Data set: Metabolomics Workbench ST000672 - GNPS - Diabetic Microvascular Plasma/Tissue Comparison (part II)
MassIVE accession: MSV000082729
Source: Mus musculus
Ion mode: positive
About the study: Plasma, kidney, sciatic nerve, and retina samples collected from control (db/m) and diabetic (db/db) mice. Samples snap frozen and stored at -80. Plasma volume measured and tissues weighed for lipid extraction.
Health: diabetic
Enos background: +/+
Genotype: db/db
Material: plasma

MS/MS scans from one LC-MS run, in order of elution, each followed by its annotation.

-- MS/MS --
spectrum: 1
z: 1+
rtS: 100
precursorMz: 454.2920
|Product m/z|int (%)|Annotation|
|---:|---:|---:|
|282.2789|6|C18H36NO+ loss of C3H9O6P|
|313.2735|83|C19H37O3+ loss of C2H8NO4P|
|393.2409|7|C19H38O6P+ loss of C2H7NO|
|436.2818|28|C21H43NO6P+ loss of H2O|
|454.2932|100|C21H45NO7P+ (precursor)|
-> [M+H]+ of LPE 16:0, C21H44NO7P (rule-based lipid annotation).

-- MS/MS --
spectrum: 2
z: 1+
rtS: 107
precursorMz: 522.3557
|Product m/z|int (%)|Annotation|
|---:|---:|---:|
|86.0976|2|C5H12N+|
|104.1080|11|C5H14NO+|
|125.0001|4|C2H6O4P+|
|184.0735|46|C5H15NO4P+|
|339.2908|4|C21H39O3+ loss of C5H14NO4P|
|504.3459|26|C26H51NO6P+ loss of H2O|
|520.6929|2||
|522.3552|100|C26H53NO7P+ (precursor)|
-> Level 3: LPC 18:1 | C26H52NO7P | [M+H]+.

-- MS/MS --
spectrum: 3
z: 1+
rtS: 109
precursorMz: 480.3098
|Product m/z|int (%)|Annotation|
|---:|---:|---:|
|308.2987|3||
|326.9593|2||
|339.2899|42|C21H39O3+ loss of C2H8NO4P|
|419.2648|2||
|420.2744|3||
|462.3000|13|C23H45NO6P+ loss of H2O|
|480.3116|100|C23H47NO7P+ (precursor)|
-> Fragments are those of a lysophosphatidylethanolamine. Mass fits LPE 18:1, C23H46NO7P, as [M+H]+.

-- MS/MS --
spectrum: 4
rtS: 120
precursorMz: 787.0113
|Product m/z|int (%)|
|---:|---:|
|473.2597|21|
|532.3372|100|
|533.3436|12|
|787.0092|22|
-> No annotation.

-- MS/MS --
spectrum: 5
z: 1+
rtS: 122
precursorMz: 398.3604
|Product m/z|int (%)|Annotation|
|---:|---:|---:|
|109.0993|5||
|123.1169|6|C9H15+|
|151.1477|4|C11H19+|
|336.2979|6||
|345.3193|10||
|353.3241|16||
|363.3289|51|C24H43O2+ loss of H2O + NH3|
|381.3376|100|C24H45O3+ loss of NH3|
-> C24H48NO3+; most likely C24H44O3 as [M+NH4]+. No structure assigned.
Ranked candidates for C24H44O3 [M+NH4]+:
- O=C1CCCCCCCCCCCCCCCCCCC(=O)OCCCC1 (in silico) 0.07
- not listed 0.93

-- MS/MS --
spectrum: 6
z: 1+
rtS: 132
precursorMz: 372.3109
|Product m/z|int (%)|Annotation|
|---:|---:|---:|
|67.0564|10||
|81.0711|14|C6H9+|
|93.0705|5|C7H9+|
|95.0863|15|C7H11+|
|107.0857|5|C8H11+|
|109.1015|11|C8H13+|
|119.0853|5|C9H11+|
|121.1012|11|C9H13+|
|123.1164|10|C9H15+|
|133.1009|10|C10H13+|
|135.1164|8|C10H15+|
|137.1321|6|C10H17+|
|147.1167|9|C11H15+|
|149.1326|9|C11H17+|
|151.1477|5|C11H19+|
|161.1321|14|C12H17+|
|163.1475|10|C12H19+|
|165.1638|8|C12H21+|
|175.1477|12|C13H19+ loss of C8H23NO4|
|179.1791|7|C13H23+ loss of C8H19NO4|
|189.1632|6|C14H21+ loss of C7H21NO4|
|245.2267|72|C18H29+ loss of C3H13NO4|
|263.2373|100|C18H31O+ loss of C3H11NO3|
|337.2745|92|C21H37O3+ loss of H2O + NH3|
|355.2847|49||
|372.3120|32|C21H42NO4+ (precursor)|
-> Tentative: MG 18:2 (C21H38O4, [M+NH4]+). The chain is known only by its carbons and double bonds.

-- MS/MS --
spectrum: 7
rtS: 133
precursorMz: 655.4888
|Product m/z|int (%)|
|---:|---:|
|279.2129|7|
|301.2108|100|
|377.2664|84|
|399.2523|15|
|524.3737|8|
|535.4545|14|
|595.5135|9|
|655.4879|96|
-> Unknown.

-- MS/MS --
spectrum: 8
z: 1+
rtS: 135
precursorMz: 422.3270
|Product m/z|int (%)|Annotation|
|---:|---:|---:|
|91.0556|7||
|93.0717|6||
|117.0688|7||
|119.0859|13|C9H11+|
|121.1005|8|C9H13+|
|131.0855|13|C10H11+|
|133.1015|8|C10H13+|
|135.1163|8|C10H15+|
|145.1003|14||
|147.1179|8|C11H15+|
|159.1179|12|C12H15+|
|161.1317|5|C12H17+|
|173.1325|8|C13H17+|
|175.1467|11||
|185.1319|7|C14H17+|
|187.1471|8||
|189.1639|6|C14H21+|
|201.1626|7||
|213.1620|7||
|215.1755|10||
|285.2243|6||
|295.2409|20|C22H31+ loss of C3H13NO4|
|313.2536|48|C22H33O+ loss of C3H11NO3|
|321.2083|11|C19H29O4+ loss of C6H15N|
|331.2619|6|C22H35O2+ loss of C3H9NO2|
|387.2921|27|C25H39O3+ loss of H2O + NH3|
|405.2986|100|C25H41O4+ loss of NH3|
|422.3272|70|C25H44NO4+ (precursor)|
-> Ion formula C25H44NO4+; adduct and structure open.

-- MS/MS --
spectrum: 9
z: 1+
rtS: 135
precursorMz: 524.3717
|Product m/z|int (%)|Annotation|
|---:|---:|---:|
|86.0980|4||
|104.1077|8|C5H14NO+|
|125.0001|8|C2H6O4P+|
|184.0731|93|C5H15NO4P+|
|341.3064|4|C21H41O3+ loss of C5H14NO4P|
|506.3603|28|C26H53NO6P+ loss of H2O|
|524.3702|100|C26H55NO7P+ (precursor)|
-> [M+H]+ of LPC 18:0, C26H54NO7P (rule-based lipid annotation).

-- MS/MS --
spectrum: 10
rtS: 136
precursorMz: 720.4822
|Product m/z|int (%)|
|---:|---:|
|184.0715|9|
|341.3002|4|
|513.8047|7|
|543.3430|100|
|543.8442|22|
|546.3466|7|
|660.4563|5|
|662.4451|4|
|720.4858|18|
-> Unassigned.

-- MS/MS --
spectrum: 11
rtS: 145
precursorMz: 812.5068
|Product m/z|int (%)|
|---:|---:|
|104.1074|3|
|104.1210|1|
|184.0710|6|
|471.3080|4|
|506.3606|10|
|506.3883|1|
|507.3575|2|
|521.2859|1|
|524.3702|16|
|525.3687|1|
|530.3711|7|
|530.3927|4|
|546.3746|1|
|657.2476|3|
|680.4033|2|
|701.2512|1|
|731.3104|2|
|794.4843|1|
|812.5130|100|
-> No annotation.

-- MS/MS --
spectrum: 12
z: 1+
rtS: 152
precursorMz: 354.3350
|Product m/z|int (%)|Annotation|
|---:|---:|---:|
|55.0581|3||
|57.0719|2||
|67.0568|2||
|69.0714|5||
|81.0704|5|C6H9+|
|83.0867|5|C6H11+|
|88.1137|2||
|95.0854|6|C7H11+|
|97.1016|4|C7H13+|
|109.1017|4|C8H13+|
|111.1177|3|C8H15+|
|121.1009|3|C9H13+|
|123.1174|3|C9H15+|
|133.1023|3|C10H13+|
|135.1161|3|C10H15+|
|137.1322|2|C10H17+|
|147.1168|3|C11H15+|
|161.1332|2|C12H17+ loss of C10H27NO2|
|175.1478|6|C13H19+ loss of C9H25NO2|
|193.1591|3|C13H21O+ loss of C9H23NO|
|212.2007|7|C13H26NO+ loss of C9H18O|
|228.1967|7|C13H26NO2+ loss of C9H18|
|301.2901|10|C22H37+ loss of 2 H2O + NH3|
|309.3156|4|C21H41O+ loss of CH3NO|
|319.3011|28|C22H39O+ loss of H2O + NH3|
|336.3272|33|C22H42NO+ loss of H2O|
|337.3108|27|C22H41O2+ loss of NH3|
|354.3377|100|C22H44NO2+ (precursor)|
-> Ion formula C22H44NO2+; adduct and structure open.

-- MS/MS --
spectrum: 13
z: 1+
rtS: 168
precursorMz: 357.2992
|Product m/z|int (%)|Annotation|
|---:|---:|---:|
|55.0573|4||
|67.0569|4||
|69.0701|3||
|79.0561|3||
|81.0708|3|C6H9+|
|83.0859|3|C6H11+|
|95.0867|7|C7H11+|
|97.1004|6|C7H13+|
|107.0872|5||
|109.1023|4|C8H13+|
|111.1176|3|C8H15+|
|121.1012|10|C9H13+|
|123.1170|5|C9H15+|
|135.1166|12|C10H15+|
|149.1301|6||
|151.1481|4|C11H19+|
|177.1605|4||
|247.2427|32|C18H31+ loss of C3H10O4|
|265.2538|59|C18H33O+ loss of C3H8O3|
|283.2579|6||
|283.2715|4||
|339.2890|72|C21H39O3+ loss of H2O|
|357.3018|100|C21H41O4+ (precursor)|
-> MG 18:1, C21H40O4, [M+H]+ (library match). The chain is known only by its carbons and double bonds.

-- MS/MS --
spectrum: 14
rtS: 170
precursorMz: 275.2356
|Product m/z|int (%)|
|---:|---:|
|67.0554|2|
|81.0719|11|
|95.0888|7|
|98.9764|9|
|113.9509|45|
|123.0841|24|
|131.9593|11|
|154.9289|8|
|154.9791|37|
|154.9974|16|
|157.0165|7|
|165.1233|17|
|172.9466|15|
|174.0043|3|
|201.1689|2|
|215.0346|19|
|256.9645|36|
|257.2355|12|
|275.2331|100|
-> No annotation.

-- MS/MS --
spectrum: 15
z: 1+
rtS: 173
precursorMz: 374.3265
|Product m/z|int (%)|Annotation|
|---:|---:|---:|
|69.0721|4||
|83.0872|4||
|95.0872|6||
|121.1019|10|C9H13+|
|135.1161|10|C10H15+|
|149.1326|6|C11H17+|
|247.2418|34|C18H31+ loss of C3H13NO4|
|265.2533|76|C18H33O+ loss of C3H11NO3|
|283.2639|10|C18H35O2+ loss of C3H9NO2|
|339.2891|100|C21H39O3+ loss of H2O + NH3|
|357.3001|93|C21H41O4+ loss of NH3|
|374.3266|36|C21H44NO4+ (precursor)|
-> [M+NH4]+ of MG 18:1, C21H40O4.

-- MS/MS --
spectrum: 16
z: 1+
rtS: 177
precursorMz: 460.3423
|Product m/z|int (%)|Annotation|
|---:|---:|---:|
|139.0730|7||
|151.1498|6||
|195.1370|70|C12H19O2+|
|331.1897|16|C20H27O4+ loss of C8H19N|
|387.2540|100|C24H35O4+ loss of C4H11N|
|443.3147|29|C28H43O4+ loss of NH3|
|443.3376|11|C28H45NO3+•|
|460.3412|95|C28H46NO4+ (precursor)|
-> Ion formula C28H46NO4+; adduct and structure open.

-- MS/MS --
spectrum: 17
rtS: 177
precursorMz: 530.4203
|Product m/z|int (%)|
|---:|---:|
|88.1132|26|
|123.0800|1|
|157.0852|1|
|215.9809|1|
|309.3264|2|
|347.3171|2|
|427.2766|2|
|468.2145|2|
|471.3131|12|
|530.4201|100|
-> Unassigned.

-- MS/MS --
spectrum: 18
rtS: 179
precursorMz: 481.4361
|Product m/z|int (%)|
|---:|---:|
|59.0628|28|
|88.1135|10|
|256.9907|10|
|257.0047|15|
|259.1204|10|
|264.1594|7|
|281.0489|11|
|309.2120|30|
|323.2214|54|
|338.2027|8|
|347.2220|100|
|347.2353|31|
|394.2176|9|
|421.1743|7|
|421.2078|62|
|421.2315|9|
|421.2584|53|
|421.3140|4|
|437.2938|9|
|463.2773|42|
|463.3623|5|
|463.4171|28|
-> Not annotated.

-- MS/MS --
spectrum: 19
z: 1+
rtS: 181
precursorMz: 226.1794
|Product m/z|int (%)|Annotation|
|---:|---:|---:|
|55.0552|6|C4H7+ loss of C9H17NO2|
|67.0558|11||
|69.0710|6|C5H9+ loss of C8H15NO2|
|77.0409|4||
|79.0568|13||
|81.0713|17||
|84.0860|4||
|91.0534|8|C7H7+ loss of C6H17NO2|
|93.0704|7|C7H9+ loss of C6H15NO2|
|95.0869|13|C7H11+ loss of C6H13NO2|
|97.0652|4|C6H9O+ loss of C7H15NO|
|105.0723|7||
|107.0869|13|C8H11+ loss of C5H13NO2|
|117.0684|4||
|121.1018|4|C9H13+ loss of C4H11NO2|
|131.0863|20|C10H11+ loss of C3H13NO2|
|135.1208|5||
|143.1550|13||
|145.1019|5|C11H13+ loss of C2H11NO2|
|147.1163|7|C11H15+ loss of C2H9NO2|
|149.1298|8||
|163.1507|20||
|173.1335|50|C13H17+ loss of 2 H2O + NH3|
|180.1762|5|C12H22N+ loss of CH2O2|
|191.1439|19|C13H19O+ loss of H2O + NH3|
|208.1694|22|C13H22NO+ loss of H2O|
|209.1529|28|C13H21O2+ loss of NH3|
|226.1817|100|C13H24NO2+ (precursor)|
-> Ion formula C13H24NO2+; adduct and structure open.

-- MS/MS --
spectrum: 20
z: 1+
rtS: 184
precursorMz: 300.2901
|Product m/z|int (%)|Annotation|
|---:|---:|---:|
|83.0860|8|C6H11+|
|95.0863|4|C7H11+|
|121.1009|5|C9H13+ loss of C9H25NO2|
|135.1174|9|C10H15+ loss of C8H23NO2|
|139.1134|5||
|149.1313|7||
|163.1484|8|C12H19+ loss of C6H19NO2|
|167.1414|4||
|177.1679|5||
|227.1954|5||
|247.2435|28|C18H31+ loss of 2 H2O + NH3|
|265.2513|47|C18H33O+ loss of H2O + NH3|
|283.1802|5||
|283.2631|100|C18H35O2+ loss of NH3|
|300.2919|16|C18H38NO2+ (precursor)|
-> Ion formula C18H38NO2+; adduct and structure open.

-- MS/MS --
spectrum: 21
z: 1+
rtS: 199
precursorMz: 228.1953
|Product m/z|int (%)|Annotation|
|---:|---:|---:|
|55.0563|9||
|67.0562|14||
|69.0716|5||
|77.0406|2||
|79.0576|5||
|81.0703|10|C6H9+ loss of C7H17NO2|
|83.0859|5|C6H11+ loss of C7H15NO2|
|91.0550|4|C7H7+ loss of C6H19NO2|
|93.0718|6||
|95.0868|23|C7H11+ loss of C6H15NO2|
|97.1015|4|C7H13+ loss of C6H13NO2|
|105.0699|3|C8H9+ loss of C5H17NO2|
|109.1021|15|C8H13+ loss of C5H13NO2|
|111.0808|4|C7H11O+ loss of C6H15NO|
|119.0861|7|C9H11+ loss of C4H15NO2|
|121.1022|3|C9H13+ loss of C4H13NO2|
|123.1190|4||
|133.1012|6|C10H13+ loss of C3H13NO2|
|135.1162|3|C10H15+ loss of C3H11NO2|
|137.0994|4||
|147.1154|4||
|149.1337|4|C11H17+ loss of C2H9NO2|
|151.1466|7||
|175.1481|33|C13H19+ loss of 2 H2O + NH3|
|193.1603|25|C13H21O+ loss of H2O + NH3|
|210.1793|3||
|211.1696|20|C13H23O2+ loss of NH3|
|228.1963|100|C13H26NO2+ (precursor)|
-> Ion formula C13H26NO2+; adduct and structure open.

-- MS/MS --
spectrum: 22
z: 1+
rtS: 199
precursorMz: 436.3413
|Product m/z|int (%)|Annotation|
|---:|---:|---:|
|113.1309|3||
|119.0865|2|C9H11+|
|149.0239|46|C8H5O3+|
|167.0304|11||
|184.0728|4||
|213.9351|3||
|279.1555|7||
|279.1696|6||
|288.1769|2||
|291.2447|4||
|391.2875|46|C24H39O4+ loss of C2H7N|
|436.3399|100|C26H46NO4+ (precursor)|
-> C26H46NO4+; most likely C26H42O4 as [M+NH4]+. No structure assigned.
